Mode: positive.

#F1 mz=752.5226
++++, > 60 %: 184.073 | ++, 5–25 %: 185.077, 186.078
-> PC 34:5, C42H74NO8P, [M+H]+; phosphatidylcholine by its class-specific fragments. Only the total of carbons and double bonds is known. Retention 6.5 min.
Peak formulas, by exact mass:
- 184.073: C5H15NO4P+

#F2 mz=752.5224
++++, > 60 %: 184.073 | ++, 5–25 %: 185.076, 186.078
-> phosphatidylcholine; PC 34:5; C42H74NO8P; [M+H]+. Only the total of carbons and double bonds is known. Retention 6.6 min.
Peak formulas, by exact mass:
- 184.073: C5H15NO4P+

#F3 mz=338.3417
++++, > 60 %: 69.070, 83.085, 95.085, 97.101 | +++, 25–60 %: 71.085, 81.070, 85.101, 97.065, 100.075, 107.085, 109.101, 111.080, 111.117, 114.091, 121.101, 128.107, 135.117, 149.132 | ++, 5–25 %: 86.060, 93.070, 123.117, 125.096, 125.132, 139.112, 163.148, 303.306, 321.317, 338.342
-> The ion is C22H44NO+. Confidence 1.00. Retention 6.7 min.
Peak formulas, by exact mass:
- 338.342: precursor
- 163.148: C12H19+ (C10H25NO lost)
- 149.132: C11H17+ (C11H27NO lost)
- 139.112: C9H15O+ (C13H29N lost)
- 135.117: C10H15+
- 128.107: C7H14NO+
- 125.132: C9H17+
- 125.096: C8H13O+
- 123.117: C9H15+
- 121.101: C9H13+
- 114.091: C6H12NO+
- 111.117: C8H15+
- 111.080: C7H11O+
- 109.101: C8H13+
- 107.085: C8H11+
- 100.075: C5H10NO+
- 97.101: C7H13+
- 97.065: C6H9O+
- 95.085: C7H11+
- 93.070: C7H9+
- 86.060: C4H8NO+
- 85.101: C6H13+
- 83.085: C6H11+
- 81.070: C6H9+
- 71.085: C5H11+
- 69.070: C5H9+

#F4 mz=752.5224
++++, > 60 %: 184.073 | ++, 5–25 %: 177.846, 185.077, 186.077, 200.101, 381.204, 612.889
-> Fragments are those of a phosphatidylcholine. Mass fits PC 34:5, C42H74NO8P, as [M+H]+. Retention 6.7 min.
Peak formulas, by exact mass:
- 381.204: C24H29O4+
- 184.073: C5H15NO4P+

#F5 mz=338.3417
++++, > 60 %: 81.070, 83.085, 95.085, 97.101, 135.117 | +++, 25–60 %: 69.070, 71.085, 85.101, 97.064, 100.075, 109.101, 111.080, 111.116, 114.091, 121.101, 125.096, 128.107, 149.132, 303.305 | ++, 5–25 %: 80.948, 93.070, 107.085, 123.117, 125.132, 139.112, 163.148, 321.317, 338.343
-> C22H43NO, seen as [M+H]+: FA 22:1 amide. Double-bond position and branching are not determined. Retention 6.8 min.
Peak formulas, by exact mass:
- 338.343: precursor
- 163.148: C12H19+ (C10H25NO lost)
- 149.132: C11H17+ (C11H27NO lost)
- 139.112: C9H15O+ (C13H29N lost)
- 135.117: C10H15+
- 128.107: C7H14NO+
- 125.132: C9H17+
- 125.096: C8H13O+
- 123.117: C9H15+
- 121.101: C9H13+
- 114.091: C6H12NO+
- 111.116: C8H15+
- 111.080: C7H11O+
- 109.101: C8H13+
- 107.085: C8H11+
- 100.075: C5H10NO+
- 97.101: C7H13+
- 97.064: C6H9O+
- 95.085: C7H11+
- 93.070: C7H9+
- 85.101: C6H13+
- 83.085: C6H11+
- 81.070: C6H9+
- 71.085: C5H11+
- 69.070: C5H9+

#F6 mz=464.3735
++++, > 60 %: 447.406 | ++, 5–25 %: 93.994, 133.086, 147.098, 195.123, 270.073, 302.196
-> No confident match or formula. Retention 6.8 min.

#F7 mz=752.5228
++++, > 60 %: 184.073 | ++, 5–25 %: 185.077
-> Fragments are those of a phosphatidylcholine. Mass fits PC 34:5, C42H74NO8P, as [M+H]+. Only the total of carbons and double bonds is known. Retention 6.8 min.
Peak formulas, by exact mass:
- 184.073: C5H15NO4P+

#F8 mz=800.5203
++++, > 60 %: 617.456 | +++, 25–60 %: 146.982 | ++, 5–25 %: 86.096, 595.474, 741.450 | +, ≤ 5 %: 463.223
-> The ion is C44H76NNaO8P+. Confidence 0.97. Retention 6.8 min.
Peak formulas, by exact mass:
- 617.456: C41H61O4+ (C3H15NNaO4P lost)
- 595.474: C42H61NO+•
- 463.223: C25H36O6P+
- 146.982: C2H5NaO4P+
- 86.096: C5H12N+

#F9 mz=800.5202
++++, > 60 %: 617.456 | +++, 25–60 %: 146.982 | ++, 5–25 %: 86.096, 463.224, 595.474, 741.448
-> The ion is C44H76NNaO8P+. Confidence 0.97. Retention 6.9 min.
Peak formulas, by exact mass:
- 617.456: C41H61O4+ (C3H15NNaO4P lost)
- 595.474: C42H61NO+•
- 463.224: C25H36O6P+
- 146.982: C2H5NaO4P+
- 86.096: C5H12N+

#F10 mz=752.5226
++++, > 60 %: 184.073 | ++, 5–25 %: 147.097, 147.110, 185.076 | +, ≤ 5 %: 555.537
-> phosphatidylcholine; PC 34:5; C42H74NO8P; [M+H]+. Sum composition; the individual chains are not resolved. Retention 6.9 min.
Peak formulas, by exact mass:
- 184.073: C5H15NO4P+

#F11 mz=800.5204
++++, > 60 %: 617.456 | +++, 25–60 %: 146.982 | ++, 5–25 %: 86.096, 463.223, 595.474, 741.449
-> Ion C44H76NNaO8P+, likely [M+Na]+ of C44H76NO8P; structure open. Confidence 0.91. Retention 6.9 min.
Peak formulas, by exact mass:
- 617.456: C41H61O4+ (C3H15NNaO4P lost)
- 595.474: C42H61NO+•
- 463.223: C25H36O6P+
- 146.982: C2H5NaO4P+
- 86.096: C5H12N+

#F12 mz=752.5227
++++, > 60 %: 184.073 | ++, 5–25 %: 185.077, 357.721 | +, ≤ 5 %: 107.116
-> Lipid: PC 34:5 (C42H74NO8P, [M+H]+). Only the total of carbons and double bonds is known. Retention 7.0 min.
Peak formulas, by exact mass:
- 184.073: C5H15NO4P+

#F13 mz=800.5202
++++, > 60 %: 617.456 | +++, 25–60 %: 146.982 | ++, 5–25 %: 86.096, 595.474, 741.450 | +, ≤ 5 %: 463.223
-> The ion is C44H76NNaO8P+. Confidence 0.97. Retention 7.0 min.
Peak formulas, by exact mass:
- 617.456: C41H61O4+ (C3H15NNaO4P lost)
- 595.474: C42H61NO+•
- 463.223: C25H36O6P+
- 146.982: C2H5NaO4P+
- 86.096: C5H12N+

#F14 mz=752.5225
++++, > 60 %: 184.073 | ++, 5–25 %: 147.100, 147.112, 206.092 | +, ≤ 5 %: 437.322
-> Level 3: PC 34:5 | C42H74NO8P | [M+H]+. Retention 7.1 min.
Peak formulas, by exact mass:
- 184.073: C5H15NO4P+

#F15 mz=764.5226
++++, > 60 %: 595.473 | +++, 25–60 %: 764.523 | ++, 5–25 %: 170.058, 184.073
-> Ion C43H75NO8P+, likely [M+H]+ of C43H74NO8P; structure open. Confidence 0.95. Retention 7.1 min.
Peak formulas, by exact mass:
- 764.523: precursor
- 595.473: C42H61NO+•
- 184.073: C5H15NO4P+
- 170.058: C4H13NO4P+
Possible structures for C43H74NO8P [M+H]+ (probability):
- CCC=CCC=CCC=CCCCCCCCC(=O)OCC(COP(=O)(O)OCCN(C)C)OC(=O)CCCCCCCC=CCC=CCC=CCC (30%)
- other (70%)

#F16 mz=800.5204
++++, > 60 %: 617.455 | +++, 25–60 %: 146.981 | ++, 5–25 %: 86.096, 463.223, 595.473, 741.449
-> The ion is C44H76NNaO8P+. Confidence 0.97. Retention 7.1 min.
Peak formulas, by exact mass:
- 617.455: C41H61O4+ (C3H15NNaO4P lost)
- 595.473: C42H61NO+•
- 463.223: C25H36O6P+
- 146.981: C2H5NaO4P+
- 86.096: C5H12N+

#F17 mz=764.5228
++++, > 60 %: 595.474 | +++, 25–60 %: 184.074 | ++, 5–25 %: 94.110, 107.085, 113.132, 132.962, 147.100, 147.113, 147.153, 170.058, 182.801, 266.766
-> [M+H]+ of PE 38:6, C43H74NO8P. Confidence 1.00. Retention 7.1 min.
Peak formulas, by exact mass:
- 595.474: C42H61NO+•
- 184.074: C5H15NO4P+
- 170.058: C4H13NO4P+
- 147.100: C7H15O3+
- 113.132: C8H17+
- 107.085: C8H11+

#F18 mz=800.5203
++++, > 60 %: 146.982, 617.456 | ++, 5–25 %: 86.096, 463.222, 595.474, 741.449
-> The ion is C44H76NNaO8P+. Confidence 0.97. Retention 7.1 min.
Peak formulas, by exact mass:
- 617.456: C41H61O4+ (C3H15NNaO4P lost)
- 595.474: C42H61NO+•
- 146.982: C2H5NaO4P+
- 86.096: C5H12N+

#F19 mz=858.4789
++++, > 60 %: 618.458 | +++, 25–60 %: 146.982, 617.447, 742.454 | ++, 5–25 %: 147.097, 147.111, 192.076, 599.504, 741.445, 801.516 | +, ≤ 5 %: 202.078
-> Not annotated. Retention 7.2 min.

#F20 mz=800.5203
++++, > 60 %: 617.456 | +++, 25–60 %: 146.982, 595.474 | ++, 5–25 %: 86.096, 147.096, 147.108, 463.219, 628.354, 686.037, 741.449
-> Ion C44H76NNaO8P+, likely [M+Na]+ of C44H76NO8P; structure open. Confidence 0.90. Retention 7.2 min.
Peak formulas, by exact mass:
- 617.456: C41H61O4+ (C3H15NNaO4P lost)
- 595.474: C42H61NO+•
- 146.982: C2H5NaO4P+
- 86.096: C5H12N+

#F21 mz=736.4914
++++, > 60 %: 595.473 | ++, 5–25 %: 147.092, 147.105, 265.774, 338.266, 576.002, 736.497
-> phosphatidylethanolamine; PE 36:6; C41H70NO8P; [M+H]+. Retention 7.2 min.

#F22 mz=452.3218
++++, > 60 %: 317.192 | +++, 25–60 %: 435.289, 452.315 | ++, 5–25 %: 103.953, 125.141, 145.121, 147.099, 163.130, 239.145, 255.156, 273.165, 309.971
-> Unknown. Retention 7.5 min.

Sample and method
Instrument: Orbitrap ID-X
Run details: method: reverse phase, positive mode, MS/MS without DDA, Orbitrap ID-X; run type: pooled QC
Dataset: Komagataella phaffii lipids RP IDX
